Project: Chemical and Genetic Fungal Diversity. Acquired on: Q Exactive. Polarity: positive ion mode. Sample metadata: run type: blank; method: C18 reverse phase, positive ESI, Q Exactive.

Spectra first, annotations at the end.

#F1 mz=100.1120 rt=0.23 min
[55.054, 27] (C4H7+ (C2H7N lost))
[56.050, 4] (C3H6N+ (C3H8 lost))
[58.029, 6]
[58.053, 3]
[58.065, 3] (C3H8N+ (C3H6 lost))
[59.049, 5]
[59.061, 6]
[69.033, 4]
[72.044, 2]
[72.068, 3]
[72.081, 22] (C4H10N+ (C2H4 lost))
[83.049, 8]
[88.004, 3]
[100.112, 100] (C6H14N+ (precursor))
#F2 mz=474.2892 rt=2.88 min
[71.066, 6]
[87.044, 30] (C4H7O2+)
[89.060, 78] (C4H9O2+)
[103.039, 100] (C4H7O3+)
[131.070, 14] (C6H11O3+)
[133.086, 61] (C6H13O3+)
[147.065, 16] (C6H11O4+)
[163.096, 5] (C7H15O4+)
[177.112, 20] (C8H17O4+)
[191.091, 6] (C8H15O5+)
[235.116, 8] (C10H19O6+)
[429.232, 34] (C18H37O11+ (C2H7N lost))
[430.233, 6]
[474.288, 19] (C20H44NO11+ (precursor))
#F3 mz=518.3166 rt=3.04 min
[87.044, 22] (C4H7O2+)
[89.060, 67] (C4H9O2+)
[96.922, 3]
[103.039, 100] (C4H7O3+)
[131.070, 16] (C6H11O3+)
[133.086, 46] (C6H13O3+)
[147.065, 14] (C6H11O4+)
[177.112, 19] (C8H17O4+)
[191.092, 6] (C8H15O5+)
[207.122, 4]
[215.869, 4]
[235.118, 5] (C10H19O6+)
[473.261, 21]
[518.314, 17] (C22H48NO12+ (precursor))
#F4 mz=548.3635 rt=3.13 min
[87.044, 22] (C4H7O2+)
[89.060, 100] (C4H9O2+)
[103.039, 81] (C4H7O3+)
[103.076, 4] (C5H11O2+)
[131.070, 5] (C6H11O3+)
[133.086, 71] (C6H13O3+)
[147.065, 18] (C6H11O4+)
[161.044, 7] (C6H9O5+)
[177.111, 26] (C8H17O4+)
[191.090, 7] (C8H15O5+)
[418.143, 4]
[480.113, 3]
[503.304, 7] (C22H47O12+ (C2H7N lost))
[548.362, 5] (C24H54NO12+ (precursor))
#F5 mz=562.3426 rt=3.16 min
[83.880, 6]
[87.044, 12] (C4H7O2+)
[89.060, 63] (C4H9O2+)
[103.039, 100] (C4H7O3+)
[133.086, 54] (C6H13O3+)
[147.065, 5] (C6H11O4+)
[177.112, 9] (C8H17O4+)
[562.346, 6] (C24H52NO13+ (precursor))
#F6 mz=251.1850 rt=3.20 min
[57.034, 6] (C3H5O+ (C9H22O4 lost))
[59.049, 100] (C3H7O+ (C9H20O4 lost))
[80.948, 5]
[81.070, 4]
[95.085, 4]
[117.091, 18] (C6H13O2+ (C6H14O3 lost))
[139.039, 4]
[191.069, 9]
[200.918, 4]
[205.085, 5]
[208.109, 6]
[209.116, 4]
[228.914, 4]
[233.081, 4]
#F7 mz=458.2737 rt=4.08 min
[81.070, 14] (C6H9+)
[84.081, 8] (C5H10N+)
[89.060, 7] (C4H9O2+)
[101.023, 16] (C4H5O3+)
[102.091, 13] (C5H12NO+)
[115.039, 6] (C5H7O3+)
[123.117, 53] (C9H15+)
[159.065, 19] (C7H11O4+)
[214.107, 6] (C10H16NO4+)
[216.123, 100] (C10H18NO4+)
[230.138, 19] (C11H20NO4+)
[244.154, 97] (C12H22NO4+)
[245.157, 8]
[458.274, 91] (C23H40NO8+ (precursor))
#F8 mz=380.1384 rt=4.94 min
[91.054, 44] (C7H7+)
[92.057, 2]
[132.081, 93] (C9H10N+)
[133.084, 5]
[146.023, 2]
[249.065, 1]
[307.123, 1]
[323.117, 19] (C22H15N2O+ (C2H3NO lost))
[324.120, 3]
[349.096, 1]
[380.138, 100] (C24H18N3O2+ (precursor))
#F9 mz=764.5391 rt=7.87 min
[81.070, 22] (C6H9+)
[95.085, 19] (C7H11+)
[120.966, 70]
[184.073, 100] (C5H15NO4P+)
[185.077, 35]
[186.078, 27]
[337.272, 24] (C21H37O3+)
[339.288, 28] (C21H39O3+)
[426.237, 37]
[428.252, 16]
[457.231, 34]
[459.247, 51]
[575.502, 61] (C37H67O4+ (C3H12NO6P lost))
[576.505, 18]
#F10 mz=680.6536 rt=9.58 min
[60.045, 100] (C2H6NO+)
[67.054, 12] (C5H7+)
[95.085, 13] (C7H11+)
[109.101, 17] (C8H13+)
[264.268, 47] (C18H34N+)
[265.249, 11]
[282.279, 64] (C18H36NO+)
[300.289, 40] (C18H38NO2+)
[318.299, 15] (C18H40NO3+)
[495.264, 12]
[644.632, 12] (C43H82NO2+ (2 H2O lost))
[662.643, 88] (C43H84NO3+ (H2O lost))
[663.646, 18]
[680.652, 18] (C43H86NO4+ (precursor))
#F11 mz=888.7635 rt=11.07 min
[67.054, 55] (C5H7+)
[71.085, 49] (C5H11+)
[81.070, 100] (C6H9+)
[83.085, 43] (C6H11+)
[93.070, 39] (C7H9+)
[95.085, 98] (C7H11+)
[109.101, 55] (C8H13+)
[135.116, 36] (C10H15+)
[261.220, 36] (C18H29O+)
[573.485, 35] (C37H65O4+)
[575.502, 88] (C37H67O4+)
[577.517, 35] (C37H69O4+)
[591.496, 36] (C37H67O5+)
[615.494, 59]

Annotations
F1 (100.1120): Likely formula C6H13N ([M+H]+, ion C6H14N+).
F2 (474.2892): Likely formula C20H40O11 ([M+NH4]+, ion C20H44NO11+).
Ranked candidates for C20H40O11 [M+NH4]+: 0.19 CCOC(=O)COCCOCCOCCOCCOCCOCCOCCOCCO (in silico); 0.81 something else
F3 (518.3166): Likely formula C22H44O12 ([M+NH4]+, ion C22H48NO12+). Likely class: Carboxylic acids and derivatives.
Ranked candidates for C22H44O12 [M+NH4]+: 0.20 CCOC(=O)COCCOCCOCCOCCOCCOCCOCCOCCOCCO (in silico); 0.03 COC(=O)CCOCCOCCOCCOCCOCCOCCOCCOCCOCCO; 0.77 something else
F4 (548.3635): Likely formula C24H50O12 ([M+NH4]+, ion C24H54NO12+). Likely class: Organooxygen compounds.
F5 (562.3426): Likely formula C24H48O13 ([M+NH4]+, ion C24H52NO13+).
Ranked candidates for C24H48O13 [M+NH4]+: 0.19 CCOC(=O)COCCOCCOCCOCCOCCOCCOCCOCCOCCOCCO (in silico); 0.03 COC(=O)CCOCCOCCOCCOCCOCCOCCOCCOCCOCCOCCO; 0.78 something else
F6 (251.1850): Likely formula C12H26O5 ([M+H]+, ion C12H27O5+).
Ranked candidates for C12H26O5 [M+H]+: 0.53 Tetrapropylene glycol, CC(O)COC(C)COC(C)COC(C)CO; 0.04 3-[3-[3-(3-hydroxypropoxy)propoxy]propoxy]propan-1-ol, OCCCOCCCOCCCOCCCO; 0.43 something else
F7 (458.2737): The ion is C23H40NO8+.
F8 (380.1384): The ion is C24H18N3O2+. Likely class: Pyrimidodiazepines.
F9 (764.5391): Level 4: C40H79NO10P+.
F10 (680.6536): Likely formula C43H85NO4 ([M+H]+, ion C43H86NO4+).
F11 (888.7635): Best ion formula, uncertain: C55H102NO7+.
